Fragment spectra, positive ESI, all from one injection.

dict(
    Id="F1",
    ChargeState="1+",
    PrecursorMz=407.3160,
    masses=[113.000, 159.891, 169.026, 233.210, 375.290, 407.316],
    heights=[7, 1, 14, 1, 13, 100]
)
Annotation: Not annotated. RT = 598 s

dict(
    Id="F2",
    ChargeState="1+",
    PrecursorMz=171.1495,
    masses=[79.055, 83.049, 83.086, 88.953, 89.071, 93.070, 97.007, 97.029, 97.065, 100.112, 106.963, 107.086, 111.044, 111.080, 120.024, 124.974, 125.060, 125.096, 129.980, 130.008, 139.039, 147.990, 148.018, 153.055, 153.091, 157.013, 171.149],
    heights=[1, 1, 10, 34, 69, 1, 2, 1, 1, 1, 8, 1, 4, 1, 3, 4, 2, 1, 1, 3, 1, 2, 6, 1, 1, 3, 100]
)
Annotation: Likely formula C9H18N2O ([M+H]+, ion C9H19N2O+). RT = 352 s.
Peak formulas, by exact mass: 171.149 = C9H19N2O+ (precursor); 89.071 = C3H9N2O+ loss of C6H10; 83.086 = C6H11+ loss of C3H8N2O

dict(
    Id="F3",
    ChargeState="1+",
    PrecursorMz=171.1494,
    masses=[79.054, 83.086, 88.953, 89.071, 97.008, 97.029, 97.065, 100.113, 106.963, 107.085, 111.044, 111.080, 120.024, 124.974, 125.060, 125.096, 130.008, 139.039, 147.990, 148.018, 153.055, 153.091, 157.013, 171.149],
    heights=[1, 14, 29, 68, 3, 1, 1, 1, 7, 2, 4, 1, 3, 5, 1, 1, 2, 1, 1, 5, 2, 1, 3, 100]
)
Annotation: Likely formula C9H18N2O ([M+H]+, ion C9H19N2O+). RT = 292 s.
Peak formulas, by exact mass: 171.149 = C9H19N2O+ (precursor); 89.071 = C3H9N2O+ loss of C6H10; 83.086 = C6H11+ loss of C3H8N2O

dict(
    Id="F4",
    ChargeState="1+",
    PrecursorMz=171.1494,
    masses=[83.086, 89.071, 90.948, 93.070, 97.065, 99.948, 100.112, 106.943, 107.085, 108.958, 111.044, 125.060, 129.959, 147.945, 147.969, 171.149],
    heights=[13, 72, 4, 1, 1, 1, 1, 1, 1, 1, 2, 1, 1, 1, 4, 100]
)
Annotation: Likely formula C9H18N2O ([M+H]+, ion C9H19N2O+). RT = 612 s.
Peak formulas, by exact mass: 171.149 = C9H19N2O+ (precursor); 89.071 = C3H9N2O+ loss of C6H10; 83.086 = C6H11+ loss of C3H8N2O
Ranked candidates for C9H18N2O [M+H]+: 2-amino-N-cyclohexylpropanamide, CC(N)C(=O)NC1CCCCC1 (0.08); 2-(methylamino)-N-(1-methylcyclopentyl)acetamide, CNCC(=O)NC1(C)CCCC1 (0.04); 1-Cyclohexyl-3-ethylurea, CCNC(=O)NC1CCCCC1 (0.04); other (0.84)

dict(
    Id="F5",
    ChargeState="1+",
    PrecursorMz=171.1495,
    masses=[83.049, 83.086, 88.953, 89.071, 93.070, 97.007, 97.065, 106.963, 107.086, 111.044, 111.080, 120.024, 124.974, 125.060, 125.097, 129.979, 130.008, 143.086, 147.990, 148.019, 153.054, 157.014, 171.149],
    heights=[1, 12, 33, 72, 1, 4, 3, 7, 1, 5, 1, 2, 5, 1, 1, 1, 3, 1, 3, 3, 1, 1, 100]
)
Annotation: Likely formula C9H18N2O ([M+H]+, ion C9H19N2O+). RT = 324 s.
Peak formulas, by exact mass: 171.149 = C9H19N2O+ (precursor); 89.071 = C3H9N2O+ loss of C6H10; 83.086 = C6H11+ loss of C3H8N2O

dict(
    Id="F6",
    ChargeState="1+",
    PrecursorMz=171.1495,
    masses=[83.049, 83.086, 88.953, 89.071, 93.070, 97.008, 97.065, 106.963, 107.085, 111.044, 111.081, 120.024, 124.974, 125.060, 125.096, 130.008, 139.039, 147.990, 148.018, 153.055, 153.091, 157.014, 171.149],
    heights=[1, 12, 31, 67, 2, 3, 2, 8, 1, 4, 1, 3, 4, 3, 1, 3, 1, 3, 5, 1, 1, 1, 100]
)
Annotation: Likely formula C9H18N2O ([M+H]+, ion C9H19N2O+). RT = 341 s.
Peak formulas, by exact mass: 171.149 = C9H19N2O+ (precursor); 89.071 = C3H9N2O+ loss of C6H10; 83.086 = C6H11+ loss of C3H8N2O

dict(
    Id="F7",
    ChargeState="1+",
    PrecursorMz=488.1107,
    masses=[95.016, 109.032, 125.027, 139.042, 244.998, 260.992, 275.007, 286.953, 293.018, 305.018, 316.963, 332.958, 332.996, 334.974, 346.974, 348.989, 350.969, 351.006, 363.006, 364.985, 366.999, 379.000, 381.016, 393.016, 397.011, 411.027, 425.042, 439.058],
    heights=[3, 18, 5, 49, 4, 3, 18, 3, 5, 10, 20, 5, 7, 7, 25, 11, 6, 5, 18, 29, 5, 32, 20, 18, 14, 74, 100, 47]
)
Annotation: No annotation. RT = 593 s

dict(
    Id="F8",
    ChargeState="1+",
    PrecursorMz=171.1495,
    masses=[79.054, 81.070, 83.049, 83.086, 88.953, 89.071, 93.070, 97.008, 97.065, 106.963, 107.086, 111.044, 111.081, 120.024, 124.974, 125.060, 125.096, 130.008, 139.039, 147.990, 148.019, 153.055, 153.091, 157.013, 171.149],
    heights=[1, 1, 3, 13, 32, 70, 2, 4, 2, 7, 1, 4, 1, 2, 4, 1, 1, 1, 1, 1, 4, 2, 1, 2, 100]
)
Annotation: Likely formula C9H18N2O ([M+H]+, ion C9H19N2O+). RT = 298 s.
Peak formulas, by exact mass: 171.149 = C9H19N2O+ (precursor); 89.071 = C3H9N2O+ loss of C6H10; 83.086 = C6H11+ loss of C3H8N2O

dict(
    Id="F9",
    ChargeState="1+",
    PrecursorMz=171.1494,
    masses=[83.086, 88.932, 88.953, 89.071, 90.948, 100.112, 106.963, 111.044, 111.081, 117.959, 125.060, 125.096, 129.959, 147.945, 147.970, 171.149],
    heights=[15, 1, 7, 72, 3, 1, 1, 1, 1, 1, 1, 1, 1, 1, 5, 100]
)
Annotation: Likely formula C9H18N2O ([M+H]+, ion C9H19N2O+). RT = 585 s.
Peak formulas, by exact mass: 171.149 = C9H19N2O+ (precursor); 89.071 = C3H9N2O+ loss of C6H10; 83.086 = C6H11+ loss of C3H8N2O
Ranked candidates for C9H18N2O [M+H]+: 2-amino-N-cyclohexylpropanamide, CC(N)C(=O)NC1CCCCC1 (0.08); 2-(methylamino)-N-(1-methylcyclopentyl)acetamide, CNCC(=O)NC1(C)CCCC1 (0.04); 1-Cyclohexyl-3-ethylurea, CCNC(=O)NC1CCCCC1 (0.04); other (0.84)

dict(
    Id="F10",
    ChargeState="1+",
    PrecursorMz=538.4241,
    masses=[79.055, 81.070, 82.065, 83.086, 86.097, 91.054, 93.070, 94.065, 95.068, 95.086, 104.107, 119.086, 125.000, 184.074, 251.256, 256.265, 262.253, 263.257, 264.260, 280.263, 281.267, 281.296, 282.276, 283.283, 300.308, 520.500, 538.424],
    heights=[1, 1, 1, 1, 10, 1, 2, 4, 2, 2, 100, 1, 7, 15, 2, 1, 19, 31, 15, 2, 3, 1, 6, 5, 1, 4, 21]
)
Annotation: Likely formula C28H60NO6P ([M+H]+, ion C28H61NO6P+). Likely class: Glycerophospholipids. RT = 621 s.
Peak formulas, by exact mass: 538.424 = C28H61NO6P+ (precursor); 262.253 = C18H32N+; 184.074 = C5H15NO4P+; 125.000 = C2H6O4P+; 104.107 = C5H14NO+; 94.065 = C6H8N+; 86.097 = C5H12N+

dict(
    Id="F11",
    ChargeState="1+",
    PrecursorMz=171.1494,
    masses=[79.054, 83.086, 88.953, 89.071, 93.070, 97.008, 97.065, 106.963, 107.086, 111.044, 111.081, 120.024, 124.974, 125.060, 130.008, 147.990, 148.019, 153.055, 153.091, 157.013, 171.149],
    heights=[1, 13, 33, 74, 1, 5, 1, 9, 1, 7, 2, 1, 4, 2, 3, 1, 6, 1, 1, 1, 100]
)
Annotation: Likely formula C9H18N2O ([M+H]+, ion C9H19N2O+). RT = 316 s.
Peak formulas, by exact mass: 171.149 = C9H19N2O+ (precursor); 89.071 = C3H9N2O+ loss of C6H10; 83.086 = C6H11+ loss of C3H8N2O

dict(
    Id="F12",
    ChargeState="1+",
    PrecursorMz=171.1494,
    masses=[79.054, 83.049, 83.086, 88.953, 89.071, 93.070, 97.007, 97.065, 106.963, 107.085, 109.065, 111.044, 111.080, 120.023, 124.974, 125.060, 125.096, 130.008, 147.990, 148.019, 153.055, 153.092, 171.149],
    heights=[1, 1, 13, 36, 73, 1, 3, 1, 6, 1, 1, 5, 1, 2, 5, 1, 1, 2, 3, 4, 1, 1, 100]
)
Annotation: Likely formula C9H18N2O ([M+H]+, ion C9H19N2O+). RT = 406 s.
Peak formulas, by exact mass: 171.149 = C9H19N2O+ (precursor); 89.071 = C3H9N2O+ loss of C6H10; 83.086 = C6H11+ loss of C3H8N2O

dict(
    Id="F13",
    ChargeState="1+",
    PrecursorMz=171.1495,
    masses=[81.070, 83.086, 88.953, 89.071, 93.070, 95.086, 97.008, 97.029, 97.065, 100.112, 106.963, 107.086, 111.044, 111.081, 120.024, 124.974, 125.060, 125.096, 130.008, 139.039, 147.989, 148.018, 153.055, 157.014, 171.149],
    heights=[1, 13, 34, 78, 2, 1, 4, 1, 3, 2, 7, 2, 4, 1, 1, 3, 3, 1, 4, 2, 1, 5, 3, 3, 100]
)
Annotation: Likely formula C9H18N2O ([M+H]+, ion C9H19N2O+). RT = 309 s.
Peak formulas, by exact mass: 171.149 = C9H19N2O+ (precursor); 89.071 = C3H9N2O+ loss of C6H10; 83.086 = C6H11+ loss of C3H8N2O

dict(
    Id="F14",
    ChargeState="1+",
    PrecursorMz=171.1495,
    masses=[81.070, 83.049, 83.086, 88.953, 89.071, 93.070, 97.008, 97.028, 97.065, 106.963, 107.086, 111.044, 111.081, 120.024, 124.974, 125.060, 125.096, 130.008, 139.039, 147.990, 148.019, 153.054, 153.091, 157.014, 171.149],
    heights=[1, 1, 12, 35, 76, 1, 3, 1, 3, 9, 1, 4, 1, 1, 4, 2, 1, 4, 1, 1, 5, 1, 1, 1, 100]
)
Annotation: Likely formula C9H18N2O ([M+H]+, ion C9H19N2O+). RT = 335 s.
Peak formulas, by exact mass: 171.149 = C9H19N2O+ (precursor); 89.071 = C3H9N2O+ loss of C6H10; 83.086 = C6H11+ loss of C3H8N2O

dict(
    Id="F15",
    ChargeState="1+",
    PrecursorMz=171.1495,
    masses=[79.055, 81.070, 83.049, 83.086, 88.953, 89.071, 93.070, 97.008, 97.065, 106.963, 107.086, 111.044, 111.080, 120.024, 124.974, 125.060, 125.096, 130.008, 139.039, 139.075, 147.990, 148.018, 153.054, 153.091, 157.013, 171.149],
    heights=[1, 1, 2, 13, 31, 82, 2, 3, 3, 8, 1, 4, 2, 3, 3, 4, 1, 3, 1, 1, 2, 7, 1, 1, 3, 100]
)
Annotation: Likely formula C9H18N2O ([M+H]+, ion C9H19N2O+). RT = 276 s.
Peak formulas, by exact mass: 171.149 = C9H19N2O+ (precursor); 89.071 = C3H9N2O+ loss of C6H10; 83.086 = C6H11+ loss of C3H8N2O

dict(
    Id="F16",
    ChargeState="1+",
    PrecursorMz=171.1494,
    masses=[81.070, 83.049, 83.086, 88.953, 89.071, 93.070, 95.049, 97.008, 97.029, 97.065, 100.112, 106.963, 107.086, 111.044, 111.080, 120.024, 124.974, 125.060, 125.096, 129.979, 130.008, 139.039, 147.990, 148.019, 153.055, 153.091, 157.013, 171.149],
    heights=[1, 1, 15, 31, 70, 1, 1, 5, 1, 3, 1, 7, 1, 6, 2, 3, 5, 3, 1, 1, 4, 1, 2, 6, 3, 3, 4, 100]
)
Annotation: Likely formula C9H18N2O ([M+H]+, ion C9H19N2O+). RT = 271 s.
Peak formulas, by exact mass: 171.149 = C9H19N2O+ (precursor); 97.065 = C6H9O+ loss of C3H10N2; 89.071 = C3H9N2O+ loss of C6H10; 83.086 = C6H11+ loss of C3H8N2O

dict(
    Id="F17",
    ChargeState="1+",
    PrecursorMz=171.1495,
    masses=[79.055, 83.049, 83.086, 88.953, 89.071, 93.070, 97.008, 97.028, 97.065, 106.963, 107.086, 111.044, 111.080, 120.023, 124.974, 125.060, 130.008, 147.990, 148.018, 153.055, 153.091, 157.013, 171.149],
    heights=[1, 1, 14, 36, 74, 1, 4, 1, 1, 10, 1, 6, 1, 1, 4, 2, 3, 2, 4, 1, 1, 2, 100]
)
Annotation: Likely formula C9H18N2O ([M+H]+, ion C9H19N2O+). RT = 303 s.
Peak formulas, by exact mass: 171.149 = C9H19N2O+ (precursor); 89.071 = C3H9N2O+ loss of C6H10; 83.086 = C6H11+ loss of C3H8N2O

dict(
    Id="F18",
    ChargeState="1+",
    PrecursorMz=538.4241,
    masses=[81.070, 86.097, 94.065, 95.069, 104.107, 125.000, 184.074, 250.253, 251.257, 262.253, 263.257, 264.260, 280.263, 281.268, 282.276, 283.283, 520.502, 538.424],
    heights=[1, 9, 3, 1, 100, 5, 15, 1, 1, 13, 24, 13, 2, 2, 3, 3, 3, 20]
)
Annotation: Likely formula C28H60NO6P ([M+H]+, ion C28H61NO6P+). Likely class: Glycerophospholipids. RT = 616 s.
Peak formulas, by exact mass: 538.424 = C28H61NO6P+ (precursor); 262.253 = C18H32N+; 184.074 = C5H15NO4P+; 125.000 = C2H6O4P+; 104.107 = C5H14NO+; 86.097 = C5H12N+

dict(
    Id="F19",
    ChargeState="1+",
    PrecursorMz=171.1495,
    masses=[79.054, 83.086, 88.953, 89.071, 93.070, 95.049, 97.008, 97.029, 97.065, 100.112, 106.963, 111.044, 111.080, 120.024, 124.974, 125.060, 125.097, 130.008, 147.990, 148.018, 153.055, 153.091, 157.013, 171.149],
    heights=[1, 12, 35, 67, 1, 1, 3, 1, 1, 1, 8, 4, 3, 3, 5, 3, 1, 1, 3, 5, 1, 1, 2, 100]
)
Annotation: Likely formula C9H18N2O ([M+H]+, ion C9H19N2O+). RT = 346 s.
Peak formulas, by exact mass: 171.149 = C9H19N2O+ (precursor); 89.071 = C3H9N2O+ loss of C6H10; 83.086 = C6H11+ loss of C3H8N2O

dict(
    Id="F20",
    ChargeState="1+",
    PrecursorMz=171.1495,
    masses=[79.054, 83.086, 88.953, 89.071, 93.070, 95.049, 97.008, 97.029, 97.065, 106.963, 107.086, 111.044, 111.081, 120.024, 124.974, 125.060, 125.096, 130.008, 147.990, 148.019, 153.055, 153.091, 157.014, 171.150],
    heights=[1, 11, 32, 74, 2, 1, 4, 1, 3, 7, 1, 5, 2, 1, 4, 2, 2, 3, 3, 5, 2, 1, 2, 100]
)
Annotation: Likely formula C9H18N2O ([M+H]+, ion C9H19N2O+). RT = 281 s.
Peak formulas, by exact mass: 171.150 = C9H19N2O+ (precursor); 97.065 = C6H9O+ loss of C3H10N2; 89.071 = C3H9N2O+ loss of C6H10; 83.086 = C6H11+ loss of C3H8N2O

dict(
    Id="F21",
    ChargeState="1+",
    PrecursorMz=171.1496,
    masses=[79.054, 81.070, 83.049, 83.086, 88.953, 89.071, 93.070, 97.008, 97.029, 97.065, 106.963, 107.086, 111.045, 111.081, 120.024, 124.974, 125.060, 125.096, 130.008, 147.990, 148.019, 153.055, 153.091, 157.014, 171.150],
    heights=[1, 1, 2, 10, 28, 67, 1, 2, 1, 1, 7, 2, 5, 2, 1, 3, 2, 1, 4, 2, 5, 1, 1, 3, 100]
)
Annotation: Likely formula C9H18N2O ([M+H]+, ion C9H19N2O+). RT = 287 s.
Peak formulas, by exact mass: 171.150 = C9H19N2O+ (precursor); 89.071 = C3H9N2O+ loss of C6H10; 83.086 = C6H11+ loss of C3H8N2O

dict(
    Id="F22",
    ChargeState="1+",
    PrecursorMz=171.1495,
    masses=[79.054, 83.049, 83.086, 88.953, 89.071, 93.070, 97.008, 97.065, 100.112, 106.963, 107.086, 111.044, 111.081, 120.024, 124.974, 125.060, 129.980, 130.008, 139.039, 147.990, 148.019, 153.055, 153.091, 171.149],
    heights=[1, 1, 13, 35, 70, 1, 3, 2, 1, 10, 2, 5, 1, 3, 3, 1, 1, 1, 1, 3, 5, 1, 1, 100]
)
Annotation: Likely formula C9H18N2O ([M+H]+, ion C9H19N2O+). RT = 330 s.
Peak formulas, by exact mass: 171.149 = C9H19N2O+ (precursor); 89.071 = C3H9N2O+ loss of C6H10; 83.086 = C6H11+ loss of C3H8N2O

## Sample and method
Acquired on: Q Exactive
Run type: blank
Title: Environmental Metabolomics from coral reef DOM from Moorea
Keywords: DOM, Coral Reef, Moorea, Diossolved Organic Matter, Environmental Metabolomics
